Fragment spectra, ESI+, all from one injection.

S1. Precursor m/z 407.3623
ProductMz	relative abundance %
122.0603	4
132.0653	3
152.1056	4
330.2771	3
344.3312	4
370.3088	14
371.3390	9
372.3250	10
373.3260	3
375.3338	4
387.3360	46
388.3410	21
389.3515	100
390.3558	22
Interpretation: Ion formula probably C25H47N2O2+. Confidence 0.76. Eluted at 6.5 min.
Assigned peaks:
152.1056 = C9H14NO+
371.3390 = C25H43N2+ (2 H2O lost)
372.3250 = C25H42NO+ (H2O + NH3 lost)
375.3338 = C24H43N2O+ (CH4O lost)
389.3515 = C25H45N2O+ (H2O lost)

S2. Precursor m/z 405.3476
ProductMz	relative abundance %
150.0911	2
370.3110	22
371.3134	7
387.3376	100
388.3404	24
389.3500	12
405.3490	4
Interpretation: Ion formula probably C25H45N2O2+. This ion alone may not settle the call. Confidence 0.79. Eluted at 6.5 min.
Assigned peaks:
370.3110 = C25H40NO+ (H2O + NH3 lost)
387.3376 = C25H43N2O+ (H2O lost)
405.3490 = C25H45N2O2+ precursor

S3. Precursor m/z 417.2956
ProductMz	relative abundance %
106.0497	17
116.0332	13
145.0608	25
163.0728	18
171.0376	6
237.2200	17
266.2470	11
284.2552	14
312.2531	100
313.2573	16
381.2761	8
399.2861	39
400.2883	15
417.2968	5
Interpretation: Likely formula C21H40N2O6 ([M+H]+, ion C21H41N2O6+). Likely class: Carboxylic acids and derivatives. Confidence 0.98. Eluted at 6.5 min.
Possible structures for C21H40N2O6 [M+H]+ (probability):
CCCCCCCCCCCCCC(O)CC(=O)NCC(=O)NC(CO)C(=O)O (in silico) (0.20)
CC(C)CCCCCCCCCCC(O)CC(=O)NCC(=O)NC(CO)C(=O)O (in silico) (0.04)
none of these (0.76)
Assigned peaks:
106.0497 = C3H8NO3+
116.0332 = C4H6NO3+
145.0608 = C5H9N2O3+
237.2200 = C16H29O+
266.2470 = C17H32NO+
312.2531 = C18H34NO3+
381.2761 = C21H37N2O4+ (2 H2O lost)
399.2861 = C21H39N2O5+ (H2O lost)
417.2968 = C21H41N2O6+ precursor

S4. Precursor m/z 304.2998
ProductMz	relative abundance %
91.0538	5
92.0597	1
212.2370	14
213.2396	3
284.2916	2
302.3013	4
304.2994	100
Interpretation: Benzododecinium, CCCCCCCCCCCC[N+](C)(C)Cc1ccccc1 or a close isomer (C21H38N, [M]+). Likely class: Benzene and substituted derivatives. Confidence 0.95. Eluted at 6.7 min.
Possible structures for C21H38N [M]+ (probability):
Benzododecinium, CCCCCCCCCCCC[N+](C)(C)Cc1ccccc1 (0.95)
none of these (0.05)
Assigned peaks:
91.0538 = C7H7+
212.2370 = C14H30N+ (C7H8 lost)
304.2994 = C21H38N+ precursor

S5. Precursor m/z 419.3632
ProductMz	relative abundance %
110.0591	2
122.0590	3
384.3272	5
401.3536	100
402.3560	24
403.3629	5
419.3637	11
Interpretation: Ion formula probably C26H47N2O2+. Confidence 0.90. Eluted at 6.7 min.
Assigned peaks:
384.3272 = C26H42NO+ (H2O + NH3 lost)
401.3536 = C26H45N2O+ (H2O lost)
419.3637 = C26H47N2O2+ precursor

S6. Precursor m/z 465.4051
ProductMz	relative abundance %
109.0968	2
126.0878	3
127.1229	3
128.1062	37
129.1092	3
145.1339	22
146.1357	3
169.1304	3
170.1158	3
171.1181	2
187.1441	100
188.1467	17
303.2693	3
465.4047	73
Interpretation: Formula C28H52N2O3 ([M+H]+), rings plus double bonds: 4. No structure assigned. Eluted at 6.8 min.
Assigned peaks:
128.1062 = C7H14NO+
145.1339 = C7H17N2O+
187.1441 = C9H19N2O2+
465.4047 = C28H53N2O3+ precursor

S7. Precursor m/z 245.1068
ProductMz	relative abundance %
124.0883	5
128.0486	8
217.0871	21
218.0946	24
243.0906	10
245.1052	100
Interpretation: Likely formula C17H12N2 ([M+H]+, ion C17H13N2+). Confidence 0.98. Eluted at 6.8 min.
Assigned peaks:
128.0486 = C9H6N+
217.0871 = C16H11N+•
218.0946 = C16H12N+ (HCN lost)
245.1052 = C17H13N2+ precursor

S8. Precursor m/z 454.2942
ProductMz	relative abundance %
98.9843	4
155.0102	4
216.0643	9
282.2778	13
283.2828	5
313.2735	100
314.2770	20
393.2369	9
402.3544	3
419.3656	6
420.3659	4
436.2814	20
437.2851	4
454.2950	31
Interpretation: Lipid: LPE 16:0 (C21H44NO7P, [M+H]+). Branching and the place of the chain on the backbone are not determined. Eluted at 6.8 min.
Assigned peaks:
155.0102 = C3H8O5P+
282.2778 = C18H36NO+
313.2735 = C19H37O3+
393.2369 = C19H38O6P+ (C2H7NO lost)
436.2814 = C21H43NO6P+ (H2O lost)
454.2950 = C21H45NO7P+ precursor

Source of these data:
Species: Homo sapiens
Instrument: maXis
Study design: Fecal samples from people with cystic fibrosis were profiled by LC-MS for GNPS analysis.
Material: feces
Clinical group: cystic fibrosis
Dataset: CF Fecal study
Keywords: cystic fibrosis, fecal
